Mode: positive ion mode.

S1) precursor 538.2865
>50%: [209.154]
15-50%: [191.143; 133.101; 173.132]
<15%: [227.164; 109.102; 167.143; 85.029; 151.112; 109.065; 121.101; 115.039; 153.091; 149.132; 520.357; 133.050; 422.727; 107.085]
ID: Likely formula C24H40O12 ([M+NH4]+, ion C24H44NO12+). Retention 3.1 min.
Peak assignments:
85.029 = C4H5O2+
107.085 = C8H11+
109.065 = C7H9O+
109.102 = C8H13+
115.039 = C5H7O3+
121.101 = C9H13+
133.050 = C5H9O4+
133.101 = C10H13+
149.132 = C11H17+
151.112 = C10H15O+
153.091 = C9H13O2+
167.143 = C11H19O+
173.132 = C13H17+
191.143 = C13H19O+
209.154 = C13H21O2+
227.164 = C13H23O3+

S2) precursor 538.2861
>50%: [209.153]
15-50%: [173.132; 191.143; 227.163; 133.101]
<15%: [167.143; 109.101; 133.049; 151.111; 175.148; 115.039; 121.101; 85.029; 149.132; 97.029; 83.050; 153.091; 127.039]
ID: Likely formula C24H40O12 ([M+NH4]+, ion C24H44NO12+). Retention 3.2 min.
Peak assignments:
83.050 = C5H7O+
85.029 = C4H5O2+
97.029 = C5H5O2+
109.101 = C8H13+
115.039 = C5H7O3+
121.101 = C9H13+
127.039 = C6H7O3+
133.049 = C5H9O4+
133.101 = C10H13+
149.132 = C11H17+
151.111 = C10H15O+
153.091 = C9H13O2+
167.143 = C11H19O+
173.132 = C13H17+
175.148 = C13H19+
191.143 = C13H19O+
209.153 = C13H21O2+

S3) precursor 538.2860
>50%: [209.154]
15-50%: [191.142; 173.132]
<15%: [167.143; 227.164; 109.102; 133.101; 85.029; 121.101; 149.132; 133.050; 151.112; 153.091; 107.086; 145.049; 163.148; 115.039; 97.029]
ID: Likely formula C24H40O12 ([M+NH4]+, ion C24H44NO12+). Retention 3.1 min.
Peak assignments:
85.029 = C4H5O2+
97.029 = C5H5O2+
107.086 = C8H11+
109.102 = C8H13+
115.039 = C5H7O3+
121.101 = C9H13+
133.050 = C5H9O4+
133.101 = C10H13+
145.049 = C6H9O4+
149.132 = C11H17+
151.112 = C10H15O+
153.091 = C9H13O2+
163.148 = C12H19+
167.143 = C11H19O+
173.132 = C13H17+
191.142 = C13H19O+
209.154 = C13H21O2+
227.164 = C13H23O3+

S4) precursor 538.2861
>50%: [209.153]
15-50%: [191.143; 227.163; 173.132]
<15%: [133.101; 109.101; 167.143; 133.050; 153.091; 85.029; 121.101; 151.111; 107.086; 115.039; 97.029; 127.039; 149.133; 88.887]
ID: Likely formula C24H40O12 ([M+NH4]+, ion C24H44NO12+). Retention 3.1 min.
Peak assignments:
85.029 = C4H5O2+
97.029 = C5H5O2+
107.086 = C8H11+
109.101 = C8H13+
115.039 = C5H7O3+
121.101 = C9H13+
127.039 = C6H7O3+
133.050 = C5H9O4+
133.101 = C10H13+
149.133 = C11H17+
151.111 = C10H15O+
153.091 = C9H13O2+
167.143 = C11H19O+
173.132 = C13H17+
191.143 = C13H19O+
209.153 = C13H21O2+

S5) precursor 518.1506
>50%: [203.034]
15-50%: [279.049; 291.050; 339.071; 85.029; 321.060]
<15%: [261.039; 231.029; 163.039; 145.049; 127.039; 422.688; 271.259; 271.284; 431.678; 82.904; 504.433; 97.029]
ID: Likely formula C21H24O14 ([M+NH4]+, ion C21H28NO14+). Retention 3.1 min.
Peak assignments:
85.029 = C4H5O2+
127.039 = C6H7O3+
145.049 = C6H9O4+
163.039 = C9H7O3+
203.034 = C11H7O4+
231.029 = C12H7O5+
261.039 = C13H9O6+
279.049 = C13H11O7+
291.050 = C14H11O7+
321.060 = C15H13O8+
339.071 = C15H15O9+

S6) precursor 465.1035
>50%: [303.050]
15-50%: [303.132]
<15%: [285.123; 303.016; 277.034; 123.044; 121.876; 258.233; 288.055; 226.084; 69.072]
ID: Ion formula C21H21O12+; adduct and structure open. Class: Flavonoids. Retention 2.0 min.
Peak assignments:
277.034 = C13H9O7+
303.050 = C15H11O7+

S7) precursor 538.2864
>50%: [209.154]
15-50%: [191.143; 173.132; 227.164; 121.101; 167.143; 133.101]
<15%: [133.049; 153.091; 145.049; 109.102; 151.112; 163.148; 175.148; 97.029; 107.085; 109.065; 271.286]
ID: Likely formula C24H40O12 ([M+NH4]+, ion C24H44NO12+). Retention 3.1 min.
Peak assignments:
97.029 = C5H5O2+
107.085 = C8H11+
109.065 = C7H9O+
109.102 = C8H13+
121.101 = C9H13+
133.049 = C5H9O4+
133.101 = C10H13+
145.049 = C6H9O4+
151.112 = C10H15O+
153.091 = C9H13O2+
163.148 = C12H19+
167.143 = C11H19O+
173.132 = C13H17+
175.148 = C13H19+
191.143 = C13H19O+
209.154 = C13H21O2+
227.164 = C13H23O3+

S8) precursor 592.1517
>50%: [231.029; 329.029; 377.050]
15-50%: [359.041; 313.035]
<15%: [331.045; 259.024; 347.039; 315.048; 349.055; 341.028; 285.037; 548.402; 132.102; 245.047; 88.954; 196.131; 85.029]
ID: Not annotated. Retention 2.3 min.

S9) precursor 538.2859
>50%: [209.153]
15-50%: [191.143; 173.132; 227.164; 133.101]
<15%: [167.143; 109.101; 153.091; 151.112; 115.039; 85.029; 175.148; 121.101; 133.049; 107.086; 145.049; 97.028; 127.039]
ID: Likely formula C24H40O12 ([M+NH4]+, ion C24H44NO12+). Retention 3.1 min.
Peak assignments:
85.029 = C4H5O2+
97.028 = C5H5O2+
107.086 = C8H11+
109.101 = C8H13+
115.039 = C5H7O3+
121.101 = C9H13+
127.039 = C6H7O3+
133.049 = C5H9O4+
133.101 = C10H13+
145.049 = C6H9O4+
151.112 = C10H15O+
153.091 = C9H13O2+
167.143 = C11H19O+
173.132 = C13H17+
175.148 = C13H19+
191.143 = C13H19O+
209.153 = C13H21O2+
227.164 = C13H23O3+

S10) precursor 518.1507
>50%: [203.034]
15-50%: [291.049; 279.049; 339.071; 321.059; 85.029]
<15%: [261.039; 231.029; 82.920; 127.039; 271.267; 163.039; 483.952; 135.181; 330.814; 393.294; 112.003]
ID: Likely formula C21H24O14 ([M+NH4]+, ion C21H28NO14+). Retention 3.1 min.
Peak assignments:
85.029 = C4H5O2+
127.039 = C6H7O3+
163.039 = C9H7O3+
203.034 = C11H7O4+
231.029 = C12H7O5+
261.039 = C13H9O6+
279.049 = C13H11O7+
291.049 = C14H11O7+
339.071 = C15H15O9+

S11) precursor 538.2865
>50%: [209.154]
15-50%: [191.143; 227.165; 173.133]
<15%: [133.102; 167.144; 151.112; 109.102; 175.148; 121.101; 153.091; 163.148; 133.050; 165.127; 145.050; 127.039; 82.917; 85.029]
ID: Likely formula C24H40O12 ([M+NH4]+, ion C24H44NO12+). Retention 3.1 min.
Peak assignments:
85.029 = C4H5O2+
109.102 = C8H13+
121.101 = C9H13+
127.039 = C6H7O3+
133.050 = C5H9O4+
133.102 = C10H13+
145.050 = C6H9O4+
151.112 = C10H15O+
153.091 = C9H13O2+
163.148 = C12H19+
165.127 = C11H17O+
167.144 = C11H19O+
173.133 = C13H17+
175.148 = C13H19+
191.143 = C13H19O+
209.154 = C13H21O2+
227.165 = C13H23O3+

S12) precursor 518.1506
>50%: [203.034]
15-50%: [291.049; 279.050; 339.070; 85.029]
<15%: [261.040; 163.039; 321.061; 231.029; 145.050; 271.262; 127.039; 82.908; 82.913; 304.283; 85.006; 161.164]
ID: Likely formula C21H24O14 ([M+NH4]+, ion C21H28NO14+). Retention 3.1 min.
Peak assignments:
85.029 = C4H5O2+
127.039 = C6H7O3+
145.050 = C6H9O4+
163.039 = C9H7O3+
203.034 = C11H7O4+
231.029 = C12H7O5+
261.040 = C13H9O6+
279.050 = C13H11O7+
291.049 = C14H11O7+
321.061 = C15H13O8+
339.070 = C15H15O9+

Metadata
Organism or sample type: Sanguisorba minor
Acquired on: Orbitrap Fusion
Run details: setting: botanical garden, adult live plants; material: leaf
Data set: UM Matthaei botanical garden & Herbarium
